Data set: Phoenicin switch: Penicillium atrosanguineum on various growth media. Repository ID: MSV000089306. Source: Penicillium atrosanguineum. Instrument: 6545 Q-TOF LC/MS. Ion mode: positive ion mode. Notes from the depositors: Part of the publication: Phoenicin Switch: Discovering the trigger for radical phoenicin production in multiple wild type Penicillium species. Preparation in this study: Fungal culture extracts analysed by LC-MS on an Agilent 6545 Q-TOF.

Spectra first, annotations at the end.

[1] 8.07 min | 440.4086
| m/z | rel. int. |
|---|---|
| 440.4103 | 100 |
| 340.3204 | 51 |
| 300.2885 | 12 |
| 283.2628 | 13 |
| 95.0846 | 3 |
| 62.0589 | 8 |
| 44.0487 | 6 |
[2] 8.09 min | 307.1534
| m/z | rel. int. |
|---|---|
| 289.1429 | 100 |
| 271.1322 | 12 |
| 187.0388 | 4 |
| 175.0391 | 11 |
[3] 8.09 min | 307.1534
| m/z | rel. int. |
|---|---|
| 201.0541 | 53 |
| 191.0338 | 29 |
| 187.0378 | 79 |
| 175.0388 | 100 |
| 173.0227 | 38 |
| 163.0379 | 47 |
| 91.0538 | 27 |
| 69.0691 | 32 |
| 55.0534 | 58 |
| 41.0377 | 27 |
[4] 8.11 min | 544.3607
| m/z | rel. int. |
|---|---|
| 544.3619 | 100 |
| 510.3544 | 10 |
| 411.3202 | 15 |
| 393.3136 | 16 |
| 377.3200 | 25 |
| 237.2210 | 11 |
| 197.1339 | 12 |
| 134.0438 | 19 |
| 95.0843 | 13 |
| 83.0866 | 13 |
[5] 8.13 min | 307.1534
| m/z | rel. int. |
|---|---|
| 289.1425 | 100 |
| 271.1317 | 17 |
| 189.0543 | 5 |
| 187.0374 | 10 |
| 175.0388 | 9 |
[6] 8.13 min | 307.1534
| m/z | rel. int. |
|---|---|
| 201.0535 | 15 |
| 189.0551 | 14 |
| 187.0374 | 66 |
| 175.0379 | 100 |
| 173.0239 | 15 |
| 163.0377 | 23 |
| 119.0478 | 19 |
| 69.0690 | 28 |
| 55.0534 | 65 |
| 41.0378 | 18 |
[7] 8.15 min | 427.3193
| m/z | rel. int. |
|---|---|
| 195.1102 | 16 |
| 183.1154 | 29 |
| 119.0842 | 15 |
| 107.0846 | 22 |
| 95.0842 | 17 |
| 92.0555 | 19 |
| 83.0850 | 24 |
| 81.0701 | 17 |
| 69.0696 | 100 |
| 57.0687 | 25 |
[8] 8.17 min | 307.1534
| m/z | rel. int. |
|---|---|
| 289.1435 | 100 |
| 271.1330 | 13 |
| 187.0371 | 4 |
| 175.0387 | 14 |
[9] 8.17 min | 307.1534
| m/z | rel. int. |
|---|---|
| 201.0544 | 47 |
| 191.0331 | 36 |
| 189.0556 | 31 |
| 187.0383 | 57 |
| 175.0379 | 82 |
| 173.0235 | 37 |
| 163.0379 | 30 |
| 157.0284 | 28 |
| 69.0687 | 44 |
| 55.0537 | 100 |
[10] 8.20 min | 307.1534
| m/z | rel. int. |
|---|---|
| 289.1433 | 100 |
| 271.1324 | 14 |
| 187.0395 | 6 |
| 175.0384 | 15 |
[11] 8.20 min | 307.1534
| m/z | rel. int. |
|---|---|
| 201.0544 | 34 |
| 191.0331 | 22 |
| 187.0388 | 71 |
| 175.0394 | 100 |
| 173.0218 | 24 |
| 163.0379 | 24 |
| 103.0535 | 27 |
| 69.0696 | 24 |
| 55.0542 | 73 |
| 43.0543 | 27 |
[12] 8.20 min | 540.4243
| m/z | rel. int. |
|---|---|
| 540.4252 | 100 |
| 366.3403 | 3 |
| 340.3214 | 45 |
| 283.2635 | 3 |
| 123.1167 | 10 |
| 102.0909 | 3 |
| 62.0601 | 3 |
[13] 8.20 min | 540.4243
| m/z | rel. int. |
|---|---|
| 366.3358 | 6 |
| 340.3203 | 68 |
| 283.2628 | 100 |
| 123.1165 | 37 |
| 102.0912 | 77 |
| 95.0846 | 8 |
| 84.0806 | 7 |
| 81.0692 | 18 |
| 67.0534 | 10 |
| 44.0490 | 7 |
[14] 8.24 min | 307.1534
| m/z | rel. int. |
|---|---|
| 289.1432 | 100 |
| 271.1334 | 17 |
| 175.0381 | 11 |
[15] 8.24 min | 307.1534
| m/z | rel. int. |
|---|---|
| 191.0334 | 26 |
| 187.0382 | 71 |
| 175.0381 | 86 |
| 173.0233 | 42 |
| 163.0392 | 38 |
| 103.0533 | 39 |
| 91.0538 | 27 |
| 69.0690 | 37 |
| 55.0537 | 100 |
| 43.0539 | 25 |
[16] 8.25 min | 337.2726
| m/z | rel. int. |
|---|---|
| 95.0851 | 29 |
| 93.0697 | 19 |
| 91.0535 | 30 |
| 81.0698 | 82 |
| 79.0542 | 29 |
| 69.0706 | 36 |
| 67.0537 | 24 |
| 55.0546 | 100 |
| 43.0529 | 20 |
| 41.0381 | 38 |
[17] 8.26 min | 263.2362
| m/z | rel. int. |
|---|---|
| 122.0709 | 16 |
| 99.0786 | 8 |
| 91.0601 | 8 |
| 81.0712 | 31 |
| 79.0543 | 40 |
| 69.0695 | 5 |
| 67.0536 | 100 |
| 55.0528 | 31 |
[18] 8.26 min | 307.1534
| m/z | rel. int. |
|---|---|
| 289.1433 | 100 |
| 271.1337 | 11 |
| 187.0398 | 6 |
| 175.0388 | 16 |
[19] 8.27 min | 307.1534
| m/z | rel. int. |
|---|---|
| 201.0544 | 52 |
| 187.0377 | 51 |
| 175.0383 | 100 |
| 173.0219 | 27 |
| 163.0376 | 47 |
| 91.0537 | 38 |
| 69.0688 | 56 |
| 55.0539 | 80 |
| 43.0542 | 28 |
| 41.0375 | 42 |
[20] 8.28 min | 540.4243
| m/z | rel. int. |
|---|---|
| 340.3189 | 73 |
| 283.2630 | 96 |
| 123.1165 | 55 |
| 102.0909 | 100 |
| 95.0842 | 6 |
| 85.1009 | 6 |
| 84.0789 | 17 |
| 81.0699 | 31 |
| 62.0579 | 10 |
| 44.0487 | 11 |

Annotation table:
1 (440.4086): C27H54NO3+; most likely C27H53NO3 as [M+H]+. No structure assigned.
Possible structures for C27H53NO3 [M+H]+ (probability): CCCCCCCCCCCCCCCC(=O)OCCN1C(C)(C)CC(O)CC1(C)C (in silico): 20%; other: 80%
Peak assignments: 44.0487 = C2H6N+; 95.0846 = C7H11+; 283.2628 = C18H35O2+ (C9H19NO lost); 300.2885 = C18H38NO2+ (C9H16O lost); 340.3204 = C21H42NO2+ (C6H12O lost); 440.4103 = precursor
2 (307.1534): Level 3: related to the [M+H]+ ion of Citrinin, CC1=c2c(C)c(O)c(C(=O)O)c(O)c2=COC1C, with +C4H8 (+56.0626 Da). (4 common, 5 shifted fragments) So [M+H]+ of C17H22O5. The formula is firmer than the structure.
Peak assignments: 175.0391 = C10H7O3+ (C7H16O2 lost); 271.1322 = C17H19O3+ (2 H2O lost); 289.1429 = C17H21O4+ (H2O lost)
3 (307.1534): C17H23O5+; most likely C17H22O5 as [M+H]+. No structure assigned.
Possible structures for C17H22O5 [M+H]+ (probability): CCCCCCCC1CC2=CC(=O)C(C(=O)O)=C(O)C2=CO1: 15%; other: 85%
Peak assignments: 41.0377 = C3H5+; 55.0534 = C4H7+; 69.0691 = C5H9+; 91.0538 = C7H7+; 163.0379 = C9H7O3+ (C8H16O2 lost); 175.0388 = C10H7O3+ (C7H16O2 lost); 191.0338 = C10H7O4+ (C7H16O lost)
4 (544.3607): No annotation.
5 (307.1534): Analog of Citrinin (CC1=c2c(C)c(O)c(C(=O)O)c(O)c2=COC1C); mass difference +56.0626, +C4H8. (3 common, 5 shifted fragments) So [M+H]+ of C17H22O5. The link is tentative.
Peak assignments: 175.0388 = C10H7O3+ (C7H16O2 lost); 189.0543 = C11H9O3+ (C6H14O2 lost); 271.1317 = C17H19O3+ (2 H2O lost); 289.1425 = C17H21O4+ (H2O lost)
6 (307.1534): C17H23O5+; most likely C17H22O5 as [M+H]+. No structure assigned. Estimated probability 0.92.
Possible structures for C17H22O5 [M+H]+ (probability): CCCCCCCC1CC2=CC(=O)C(C(=O)O)=C(O)C2=CO1: 15%; other: 85%
Peak assignments: 41.0378 = C3H5+; 55.0534 = C4H7+; 69.0690 = C5H9+; 175.0379 = C10H7O3+ (C7H16O2 lost); 189.0551 = C11H9O3+ (C6H14O2 lost)
7 (427.3193): Ion formula C28H43O3+; adduct and structure open.
Peak assignments: 69.0696 = C5H9+; 81.0701 = C6H9+; 83.0850 = C6H11+; 107.0846 = C8H11+
8 (307.1534): C17H23O5+; most likely C17H22O5 as [M+H]+. No structure assigned. Estimated probability 0.96.
Peak assignments: 175.0387 = C10H7O3+ (C7H16O2 lost); 271.1330 = C17H19O3+ (2 H2O lost); 289.1435 = C17H21O4+ (H2O lost)
9 (307.1534): C17H23O5+; most likely C17H22O5 as [M+H]+. No structure assigned.
Possible structures for C17H22O5 [M+H]+ (probability): CCCCCCCC1CC2=CC(=O)C(C(=O)O)=C(O)C2=CO1: 15%; other: 85%
Peak assignments: 55.0537 = C4H7+; 163.0379 = C9H7O3+ (C8H16O2 lost); 175.0379 = C10H7O3+ (C7H16O2 lost); 191.0331 = C10H7O4+ (C7H16O lost)
10 (307.1534): C17H23O5+; most likely C17H22O5 as [M+H]+. No structure assigned.
Peak assignments: 175.0384 = C10H7O3+ (C7H16O2 lost); 271.1324 = C17H19O3+ (2 H2O lost); 289.1433 = C17H21O4+ (H2O lost)
11 (307.1534): C17H23O5+; most likely C17H22O5 as [M+H]+. No structure assigned. Estimated probability 0.92.
Possible structures for C17H22O5 [M+H]+ (probability): CCCCCCCC1CC2=CC(=O)C(C(=O)O)=C(O)C2=CO1: 15%; other: 85%
Peak assignments: 43.0543 = C3H7+; 55.0542 = C4H7+; 69.0696 = C5H9+; 103.0535 = C8H7+; 163.0379 = C9H7O3+ (C8H16O2 lost); 175.0394 = C10H7O3+ (C7H16O2 lost); 191.0331 = C10H7O4+ (C7H16O lost)
12 (540.4243): C31H58NO6+; most likely C31H57NO6 as [M+H]+. No structure assigned. Estimated probability 0.91.
Possible structures for C31H57NO6 [M+H]+ (probability): CCCCCCCCCCCCCCCC(=O)OCCN1C(C)(C)CC(OC(=O)CCC(=O)O)CC1(C)C (in silico): 22%; other: 78%
Peak assignments: 62.0601 = C2H8NO+; 102.0909 = C5H12NO+; 123.1167 = C9H15+; 283.2635 = C18H35O2+; 340.3214 = C21H42NO2+; 540.4252 = precursor
13 (540.4243): C31H58NO6+; most likely C31H57NO6 as [M+H]+. No structure assigned. Class: Fatty Acyls. Estimated probability 0.94.
Possible structures for C31H57NO6 [M+H]+ (probability): CCCCCCCCCCCCCCCC(=O)OCCN1C(C)(C)CC(OC(=O)CCC(=O)O)CC1(C)C (in silico): 23%; other: 77%
Peak assignments: 44.0490 = C2H6N+; 67.0534 = C5H7+; 81.0692 = C6H9+; 84.0806 = C5H10N+; 95.0846 = C7H11+; 102.0912 = C5H12NO+; 123.1165 = C9H15+; 283.2628 = C18H35O2+; 340.3203 = C21H42NO2+; 366.3358 = C23H44NO2+ (C8H14O4 lost)
14 (307.1534): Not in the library, but it fragments like Citrinin (CC1=c2c(C)c(O)c(C(=O)O)c(O)c2=COC1C) offset by +56.0626 = +C4H8. 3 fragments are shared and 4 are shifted. Likely C17H22O5, observed as [M+H]+. Treat the relationship as a lead only.
Peak assignments: 175.0381 = C10H7O3+ (C7H16O2 lost); 271.1334 = C17H19O3+ (2 H2O lost); 289.1432 = C17H21O4+ (H2O lost)
15 (307.1534): C17H23O5+; most likely C17H22O5 as [M+H]+. No structure assigned. Estimated probability 0.92.
Possible structures for C17H22O5 [M+H]+ (probability): CCCCCCCC1CC2=CC(=O)C(C(=O)O)=C(O)C2=CO1: 15%; other: 85%
Peak assignments: 43.0539 = C3H7+; 55.0537 = C4H7+; 69.0690 = C5H9+; 91.0538 = C7H7+; 103.0533 = C8H7+; 163.0392 = C9H7O3+ (C8H16O2 lost); 175.0381 = C10H7O3+ (C7H16O2 lost); 191.0334 = C10H7O4+ (C7H16O lost)
16 (337.2726): Ion formula C21H37O3+; adduct and structure open. Possibly formed in the source. Estimated probability 1.00.
Peak assignments: 41.0381 = C3H5+; 55.0546 = C4H7+; 67.0537 = C5H7+; 69.0706 = C5H9+; 79.0542 = C6H7+; 81.0698 = C6H9+; 91.0535 = C7H7+; 93.0697 = C7H9+; 95.0851 = C7H11+
17 (263.2362): Ion formula C18H31O+; adduct and structure open. Possibly formed in the source.
Peak assignments: 67.0536 = C5H7+ (C13H24O lost); 69.0695 = C5H9+ (C13H22O lost); 79.0543 = C6H7+ (C12H24O lost)
18 (307.1534): C17H23O5+; most likely C17H22O5 as [M+H]+. No structure assigned. Estimated probability 0.96.
Peak assignments: 175.0388 = C10H7O3+ (C7H16O2 lost); 271.1337 = C17H19O3+ (2 H2O lost); 289.1433 = C17H21O4+ (H2O lost)
19 (307.1534): C17H23O5+; most likely C17H22O5 as [M+H]+. No structure assigned. Estimated probability 0.92.
Possible structures for C17H22O5 [M+H]+ (probability): CCCCCCCC1CC2=CC(=O)C(C(=O)O)=C(O)C2=CO1: 15%; other: 85%
Peak assignments: 43.0542 = C3H7+; 55.0539 = C4H7+; 91.0537 = C7H7+; 175.0383 = C10H7O3+ (C7H16O2 lost)
20 (540.4243): C31H58NO6+; most likely C31H57NO6 as [M+H]+. No structure assigned. Class: Fatty Acyls.
Possible structures for C31H57NO6 [M+H]+ (probability): CCCCCCCCCCCCCCCC(=O)OCCN1C(C)(C)CC(OC(=O)CCC(=O)O)CC1(C)C (in silico): 23%; other: 77%
Peak assignments: 44.0487 = C2H6N+; 81.0699 = C6H9+; 85.1009 = C6H13+; 102.0909 = C5H12NO+; 123.1165 = C9H15+; 283.2630 = C18H35O2+
